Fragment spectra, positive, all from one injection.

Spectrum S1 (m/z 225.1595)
# high (25-100%)
114.0915 [C6H12NO+], 225.1594 [precursor]
# mid (5-25%)
84.0812 [C5H10N+], 115.0948
Annotation: C12H21N2O2+; most likely C12H20N2O2 as [M+H]+. No structure assigned. (p = 0.97). tR 1.1 min.

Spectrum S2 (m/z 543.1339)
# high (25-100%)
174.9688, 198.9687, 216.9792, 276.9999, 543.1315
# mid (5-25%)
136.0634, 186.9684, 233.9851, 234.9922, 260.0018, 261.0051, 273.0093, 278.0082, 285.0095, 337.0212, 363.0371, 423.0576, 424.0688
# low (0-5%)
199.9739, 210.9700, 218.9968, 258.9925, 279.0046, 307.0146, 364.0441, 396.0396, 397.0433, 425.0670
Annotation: Unassigned. tR 0.8 min.

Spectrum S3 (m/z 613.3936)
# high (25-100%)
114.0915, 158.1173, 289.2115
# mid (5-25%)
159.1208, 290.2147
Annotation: Unassigned. tR 0.3 min.

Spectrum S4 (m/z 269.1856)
# high (25-100%)
269.1854 [precursor]
# mid (5-25%)
94.0655 [C6H8N+], 110.0966 [C7H12N+], 114.0915 [C6H12NO+], 123.0916 [C7H11N2+], 138.0912 [C8H12NO+], 156.1745 [C10H22N+]
# low (0-5%)
95.0687, 100.0758 [C5H10NO+], 112.0759, 115.0947, 120.0808 [C8H10N+], 132.1018 [C6H14NO2+], 139.0947, 164.1071 [C10H14NO+], 225.1593 [C12H21N2O2+ loss of C2H4O]
Annotation: The ion is C14H25N2O3+. (p = 0.96). tR 1.2 min.

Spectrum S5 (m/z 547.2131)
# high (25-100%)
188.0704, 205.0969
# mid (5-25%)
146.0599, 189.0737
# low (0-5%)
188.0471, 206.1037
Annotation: No confident match or formula. tR 1.0 min.

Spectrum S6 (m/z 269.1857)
# high (25-100%)
114.0915 [C6H12NO+], 156.1746 [C10H22N+], 269.1855 [precursor]
# mid (5-25%)
94.0655 [C6H8N+], 123.0917 [C7H11N2+], 138.0912 [C8H12NO+]
# low (0-5%)
114.1278, 157.1780
Annotation: The ion is C14H25N2O3+. (p = 0.96). tR 1.3 min.

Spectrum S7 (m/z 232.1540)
# high (25-100%)
85.0289 [C4H5O2+], 232.1539 [precursor]
# mid (5-25%)
84.0449 [C4H6NO+], 114.0374, 114.0915 [C6H12NO+], 130.0321, 169.0605, 173.0807 [C8H13O4+ loss of C3H9N], 215.0477
# low (0-5%)
86.0322, 112.0217, 144.1018
Annotation: Fragments are those of a acylcarnitine. Mass fits CAR 4:0, C11H21NO4, as [M+H]+. tR 0.8 min.

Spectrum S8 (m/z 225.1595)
# high (25-100%)
114.0915 [C6H12NO+], 225.1593 [precursor]
# mid (5-25%)
115.0948
# low (0-5%)
84.0812 [C5H10N+], 103.0756 [C5H11O2+]
Annotation: C12H21N2O2+; most likely C12H20N2O2 as [M+H]+. No structure assigned. (p = 0.97). tR 1.2 min.

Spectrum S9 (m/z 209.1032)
# high (25-100%)
149.0708 [C8H9N2O+ loss of CH4N2O], 192.0764 [C9H10N3O2+ loss of NH3]
# mid (5-25%)
175.0500, 193.0801
# low (0-5%)
147.0551 [C8H7N2O+ loss of CH6N2O], 209.1032 [precursor]
Annotation: The ion is C9H13N4O2+. (p = 1.00). tR 0.8 min.
Ranked candidates: [3-(carbamoylamino)-4-methylphenyl]urea, Cc1ccc(NC(N)=O)cc1NC(N)=O as [M+H]+, p=0.19; [3-(carbamoylamino)-2-methylphenyl]urea, Cc1c(NC(N)=O)cccc1NC(N)=O as [M+H]+, p=0.06; (3-isocyanato-4-methylphenyl)urea, Cc1ccc(NC(N)=O)cc1N=C=O as [M+NH4]+, p=0.05; other, p=0.70

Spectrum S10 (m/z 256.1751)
# high (25-100%)
89.0601 [C4H9O2+], 104.1072, 133.0858 [C6H13O3+], 239.1484 [C10H23O6+ loss of NH3]
# mid (5-25%)
86.0968, 90.0644, 114.0915, 125.0000, 134.0908, 151.0966 [C6H15O4+], 174.1485 [C9H20NO2+ loss of CH6O4], 177.1118 [C8H17O4+ loss of C2H9NO2], 184.0759, 234.9894, 240.1525
# low (0-5%)
142.1244, 158.1561, 170.1563, 195.1255, 239.1258
Annotation: The ion is C10H26NO6+. (p = 1.00). tR 1.0 min.

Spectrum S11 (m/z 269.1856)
# high (25-100%)
156.1745 [C10H22N+], 269.1854 [precursor]
# mid (5-25%)
94.0655 [C6H8N+], 110.0965 [C7H12N+], 114.0915 [C6H12NO+], 123.0916 [C7H11N2+], 138.0912 [C8H12NO+]
# low (0-5%)
114.1279, 157.1779
Annotation: The ion is C14H25N2O3+. (p = 0.96). tR 1.0 min.

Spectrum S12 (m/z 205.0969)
# high (25-100%)
146.0599 [C9H8NO+ loss of C2H5NO], 188.0703 [C11H10NO2+ loss of NH3]
# mid (5-25%)
118.0652 [C8H8N+ loss of C3H5NO2], 144.0807 [C10H10N+ loss of CH3NO2], 147.0633, 159.0915 [C10H11N2+ loss of CH2O2], 189.0738
# low (0-5%)
132.0807 [C9H10N+ loss of C2H3NO2], 170.0597 [C11H8NO+ loss of H2O + NH3]
Annotation: [M+H]+, C11H12N2O2, c1[nH]c2ccccc2c1CC(N)C(=O)O, Tryptophan [level 2] Ambiguous: O=C(O)CNCc1c[nH]c2ccccc12 fits too. tR 1.1 min.

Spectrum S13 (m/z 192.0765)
# high (25-100%)
149.0708 [C8H9N2O+ loss of HNCO], 175.0500 [C9H7N2O2+ loss of NH3], 192.0765 [precursor]
# mid (5-25%)
106.0654 [C7H8N+ loss of C2H2N2O2], 121.0761 [C7H9N2+ loss of C2HNO2], 124.0757 [C7H10NO+ loss of C2N2O], 134.0474 [C7H6N2O+•], 147.0551 [C8H7N2O+ loss of CH3NO], 150.0744, 175.0859, 188.9244
# low (0-5%)
132.0441, 176.0538
Annotation: The ion is C9H10N3O2+. (p = 1.00). tR 0.8 min.

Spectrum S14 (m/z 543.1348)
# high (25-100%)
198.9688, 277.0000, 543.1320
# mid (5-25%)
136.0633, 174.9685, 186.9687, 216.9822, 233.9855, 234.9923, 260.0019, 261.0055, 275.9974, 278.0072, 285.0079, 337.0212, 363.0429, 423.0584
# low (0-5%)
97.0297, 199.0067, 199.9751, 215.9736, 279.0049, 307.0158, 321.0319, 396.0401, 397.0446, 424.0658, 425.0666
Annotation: No annotation. tR 0.9 min.

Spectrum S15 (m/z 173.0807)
# high (25-100%)
86.0063, 101.0600 [C5H9O2+ loss of C3H4O2], 111.0442 [C6H7O2+ loss of C2H6O2], 114.0915, 128.0164, 129.0546 [C6H9O3+ loss of C2H4O], 155.0700, 173.0805 [precursor]
# mid (5-25%)
83.0496 [C5H7O+ loss of C3H6O3], 100.0760, 127.0754 [C7H11O2+ loss of CH2O2], 128.1433, 132.0113, 149.9402, 156.0758
# low (0-5%)
84.9609, 87.0444 [C4H7O2+ loss of C4H6O2], 89.0246, 98.9845, 112.0489, 116.0706, 128.9524, 146.9612, 148.9770, 150.0139, 152.1013, 153.1092, 158.1198
Annotation: The ion is C8H13O4+. (p = 0.99). tR 1.1 min.
Ranked candidates: 1,4-dioxecane-5,10-dione, O=C1CCCCC(=O)OCCO1 as [M+H]+, p=0.10; 6-(2-hydroxyethoxy)-6-oxohexanoic acid, O=C(O)CCCCC(=O)OCCO as [M+H-H2O]+, p=0.07; other, p=0.83

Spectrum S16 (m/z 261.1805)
# high (25-100%)
114.0915 [C6H12NO+], 158.1174 [C8H16NO2+], 261.1805 [precursor]
# mid (5-25%)
98.9845, 112.0758 [C6H10NO+], 115.0948
# low (0-5%)
85.0288, 100.0760, 159.1208
Annotation: C12H25N2O4+; most likely C12H24N2O4 as [M+H]+. No structure assigned. (p = 0.96). tR 0.5 min.
Ranked candidates for C12H24N2O4 [M+H]+: [O-][N+]1(CCOCCN2CCOCC2)CCOCC1 (in silico), p=0.12; other, p=0.88

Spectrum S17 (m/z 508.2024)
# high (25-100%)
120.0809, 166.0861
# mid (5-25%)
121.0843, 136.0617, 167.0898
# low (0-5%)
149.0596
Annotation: Unknown. tR 0.6 min.

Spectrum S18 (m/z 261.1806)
# high (25-100%)
114.0915 [C6H12NO+], 158.1174 [C8H16NO2+], 261.1806 [precursor]
# mid (5-25%)
98.9845, 112.0759 [C6H10NO+], 115.0948
# low (0-5%)
100.0760 [C5H10NO+], 155.0701, 159.1210
Annotation: C12H25N2O4+; most likely C12H24N2O4 as [M+H]+. No structure assigned. (p = 0.96). tR 0.6 min.
Ranked candidates for C12H24N2O4 [M+H]+: [O-][N+]1(CCOCCN2CCOCC2)CCOCC1 (in silico), p=0.12; other, p=0.88

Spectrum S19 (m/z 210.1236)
# high (25-100%)
175.0863 [C10H11N2O+ loss of H2O + NH3], 193.0969 [C10H13N2O2+ loss of NH3], 210.1234 [precursor]
# mid (5-25%)
149.0708 [C8H9N2O+ loss of C2H7NO], 160.0629, 176.0899, 192.1129 [C10H14N3O+ loss of H2O], 194.1003
# low (0-5%)
148.0627
Annotation: C10H16N3O2+; most likely C10H15N3O2 as [M+H]+. No structure assigned. Likely class: Benzene and substituted derivatives. (p = 0.98). tR 0.6 min.

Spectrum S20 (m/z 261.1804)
# high (25-100%)
114.0915 [C6H12NO+], 158.1174 [C8H16NO2+], 261.1804 [precursor]
# mid (5-25%)
112.0759 [C6H10NO+], 115.0948, 159.1208
# low (0-5%)
100.0760 [C5H10NO+]
Annotation: C12H25N2O4+; most likely C12H24N2O4 as [M+H]+. No structure assigned. (p = 0.97). tR 0.4 min.
Ranked candidates for C12H24N2O4 [M+H]+: [O-][N+]1(CCOCCN2CCOCC2)CCOCC1 (in silico), p=0.12; other, p=0.88

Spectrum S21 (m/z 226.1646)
# high (25-100%)
89.0601 [C4H9O2+], 103.0756 [C5H11O2+], 114.0915, 133.0858 [C6H13O3+ loss of C3H11NO2], 209.1382 [C9H21O5+ loss of NH3]
# mid (5-25%)
104.0801, 147.1013 [C7H15O3+ loss of C2H9NO2], 210.1415, 226.1627 [precursor]
# low (0-5%)
115.0948, 121.0859 [C5H13O3+], 165.1146, 203.0223
Annotation: The ion is C9H24NO5+. (p = 1.00). tR 1.3 min.

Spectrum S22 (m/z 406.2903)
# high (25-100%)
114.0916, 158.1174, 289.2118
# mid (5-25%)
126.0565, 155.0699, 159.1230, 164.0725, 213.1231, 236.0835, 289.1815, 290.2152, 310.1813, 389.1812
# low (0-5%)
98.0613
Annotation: Unassigned. tR 1.3 min.

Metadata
Source: Homo sapiens
Acquired on: Q Exactive
Study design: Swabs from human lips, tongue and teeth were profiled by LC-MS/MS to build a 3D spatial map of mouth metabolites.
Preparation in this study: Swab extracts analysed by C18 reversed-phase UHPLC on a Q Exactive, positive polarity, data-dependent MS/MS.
Material: mouth swab
Method: C18 RP-UHPLC, Q Exactive, positive mode
Title: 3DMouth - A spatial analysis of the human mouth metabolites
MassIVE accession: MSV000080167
